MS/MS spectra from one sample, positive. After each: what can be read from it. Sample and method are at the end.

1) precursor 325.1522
83.086 [46] (C6H11+)
115.155 [43]
121.847 [40]
146.058 [221] (C7H9NNaO+)
167.891 [38]
170.110 [41]
202.084 [999] (C10H13NNaO2+)
206.201 [45]
223.994 [46]
289.776 [41]
325.154 [190] (C17H22N2NaO3+ (precursor))
ID: Composition C17H22N2NaO3+; not identified further. It comes off at 3.2 min.

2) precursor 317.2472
81.071 [294] (C6H9+)
95.086 [486] (C7H11+)
107.086 [254] (C8H11+)
121.101 [302] (C9H13+)
133.101 [338] (C10H13+)
135.117 [453] (C10H15+)
145.101 [296] (C11H13+)
147.117 [430] (C11H15+)
159.117 [286] (C12H15+)
161.132 [368] (C12H17+)
187.148 [485] (C14H19+)
281.226 [683] (C21H29+ (loss of 2 H2O))
299.237 [797] (C21H31O+ (loss of H2O))
317.247 [999] (C21H33O2+ (precursor))
ID: [M+H]+ of C21H32O2. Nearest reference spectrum pregnenolone, CC(=O)C1CCC2C3CC=C4CC(O)CCC4(C)C3CCC12C; the fit is partial, so an isomer is as likely. Compound class: Lipids and lipid-like molecules / Steroids and steroid derivatives. It comes off at 4.1 min.

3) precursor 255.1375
107.050 [303] (C7H7O+)
109.065 [22]
133.065 [74] (C9H9O+)
133.101 [30]
146.072 [36]
147.081 [111] (C10H11O+)
159.081 [25]
161.096 [999] (C11H13O+ (loss of C6H6O))
162.100 [58]
255.138 [127] (C17H19O2+ (precursor))
ID: Composition C17H19O2+; not identified further. It comes off at 4.1 min.

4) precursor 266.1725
56.966 [52]
67.055 [79] (C5H7+)
83.086 [60] (C6H11+)
93.071 [63] (C7H9+)
95.086 [101] (C7H11+)
96.135 [53]
167.157 [56]
214.111 [104]
223.118 [115]
232.756 [63]
266.173 [999] (C13H25NNaO3+ (precursor))
ID: Ion C13H25NNaO3+, likely [M+Na]+ of C13H25NO3; structure open. Class: Fatty Acyls. Another ion of the same compound would help confirm this. It comes off at 4.3 min.

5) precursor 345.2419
81.071 [144] (C6H9+)
95.086 [162] (C7H11+)
105.070 [140] (C8H9+)
107.086 [179] (C8H11+)
121.101 [210] (C9H13+)
133.101 [190] (C10H13+)
135.117 [251] (C10H15+)
147.117 [178] (C11H15+)
159.117 [302] (C12H15+)
161.133 [136] (C12H17+)
253.195 [338]
271.205 [172]
327.231 [340] (C22H31O2+ (loss of H2O))
345.242 [999] (C22H33O3+ (precursor))
ID: Level 3: related to the [M+H-H2O]+ ion of ChenoDeoxyCholic acid, CC(CCC(=O)O)C1CCC2C3C(O)CC4CC(O)CCC4(C)C3CCC12C, with -C2H6 (-30.0470 Da). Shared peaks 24, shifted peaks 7. That gives C22H33O3+. Treat the relationship as a lead only. It comes off at 4.6 min.

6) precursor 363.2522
81.070 [115] (C6H9+)
95.086 [132] (C7H11+)
105.070 [142] (C8H9+)
107.086 [133] (C8H11+)
121.101 [122] (C9H13+)
133.101 [163] (C10H13+)
147.117 [167] (C11H15+)
159.117 [418] (C12H15+)
161.132 [159] (C12H17+)
173.133 [148] (C13H17+)
253.195 [376]
271.203 [198]
327.231 [509] (C22H31O2+ (loss of 2 H2O))
345.242 [999] (C22H33O3+ (loss of H2O))
ID: Level 3: related to the [M+H]+ ion of a known compound, COC(=O)CCC(C)C1CCC2C3CC(=O)C4CC(O)CCC4(C)C3CCC12C, with -C3H6 (-42.0470 Da). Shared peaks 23, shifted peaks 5. That gives C22H34O4 ([M+H]+). The formula is firmer than the structure. It comes off at 4.6 min.

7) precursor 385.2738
95.086 [260] (C7H11+)
119.086 [256] (C9H11+)
121.102 [295] (C9H13+)
131.086 [191] (C10H11+)
145.101 [261] (C11H13+)
149.096 [315]
157.102 [218] (C12H13+)
159.117 [462] (C12H15+)
171.117 [242] (C13H15+)
173.133 [241] (C13H17+)
185.133 [222] (C14H17+)
221.154 [210] (C14H21O2+)
367.264 [999] (C25H35O2+ (loss of H2O))
385.277 [977] (C25H37O3+ (precursor))
ID: Level 3: related to the [M+H-2H2O]+ ion of 1,3,12-Trihydroxycholan-24-oic acid, CC(CCC(=O)O)C1CCC2C3CCC4CC(O)CC(O)C4(C)C3CC(O)C12C, with +C (+12.0000 Da). 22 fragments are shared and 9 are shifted. That gives C25H37O3+. The scaffold is a hypothesis. It comes off at 5.0 min.

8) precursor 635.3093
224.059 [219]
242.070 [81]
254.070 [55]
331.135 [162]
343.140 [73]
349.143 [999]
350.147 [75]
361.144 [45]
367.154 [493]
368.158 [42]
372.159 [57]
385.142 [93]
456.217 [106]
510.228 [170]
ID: Unknown. It comes off at 5.1 min.

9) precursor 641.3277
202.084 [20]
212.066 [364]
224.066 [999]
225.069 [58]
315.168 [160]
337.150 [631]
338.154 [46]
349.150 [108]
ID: No confident match or formula. It comes off at 5.2 min.

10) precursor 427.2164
62.061 [91]
81.070 [135] (C6H9+)
95.086 [156] (C7H11+)
107.086 [136] (C8H11+)
109.102 [193] (C8H13+)
121.101 [96] (C9H13+)
145.102 [89] (C11H13+)
147.117 [98] (C11H15+)
149.096 [999] (C10H13O+)
175.112 [117] (C12H15O+)
189.127 [213] (C13H17O+)
285.243 [396]
286.247 [96]
427.220 [242] (C18H35O11+ (precursor))
ID: C18H35O11+ fits the precursor and fragments; [M+H]+ of C18H34O11. Structure not assigned. It comes off at 5.5 min.

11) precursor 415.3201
69.071 [116] (C5H9+)
81.071 [124] (C6H9+)
95.086 [182] (C7H11+)
107.086 [219] (C8H11+)
109.101 [175] (C8H13+)
119.086 [999] (C9H11+)
133.101 [180] (C10H13+)
145.102 [156] (C11H13+)
147.117 [116] (C11H15+)
159.117 [180] (C12H15+)
161.132 [169] (C12H17+)
287.200 [341]
397.310 [458] (C27H41O2+ (loss of H2O))
415.321 [450] (C27H43O3+ (precursor))
ID: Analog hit: Asiatic Acid | CC1CCC2(C(=O)O)CCC3(C)C(=CCC4C5(C)CC(O)C(O)C(C)(CO)C5CCC43C)C2C1C | [M+H-H2O]+ | delta -56.0262 | -C3H4O. 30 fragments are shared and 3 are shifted. That gives C27H43O3+. Treat the relationship as a lead only. It comes off at 5.6 min.

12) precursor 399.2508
55.055 [241] (C4H7+)
57.071 [624] (C4H9+)
59.050 [53] (C3H7O+)
83.086 [318] (C6H11+)
95.086 [79] (C7H11+)
98.985 [145] (H4O4P+)
101.097 [482] (C6H13O+)
109.101 [52] (C8H13+)
123.117 [51] (C9H15+)
143.010 [154] (C2H8O5P+)
199.073 [999] (C6H16O5P+)
299.163 [354] (C12H28O6P+)
381.314 [69]
399.248 [99] (C18H40O7P+ (precursor))
ID: Composition C18H40O7P+; not identified further. Class: Organic phosphoric acids and derivatives. It comes off at 6.5 min.

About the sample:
Species: Rattus norvegicus
Mass spectrometer: Q Exactive
Time: time point 3
Strain: Sprague Dawley
Extract: methanol-water methanol-water (1:1)
Method: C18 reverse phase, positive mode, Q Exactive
Sleep: sleep deprivation
Treatment: control diet
Material: feces
Latitude and longitude as deposited: 42.06 N, 87.67 W
Title: ONR Primary - Stool and Plasma
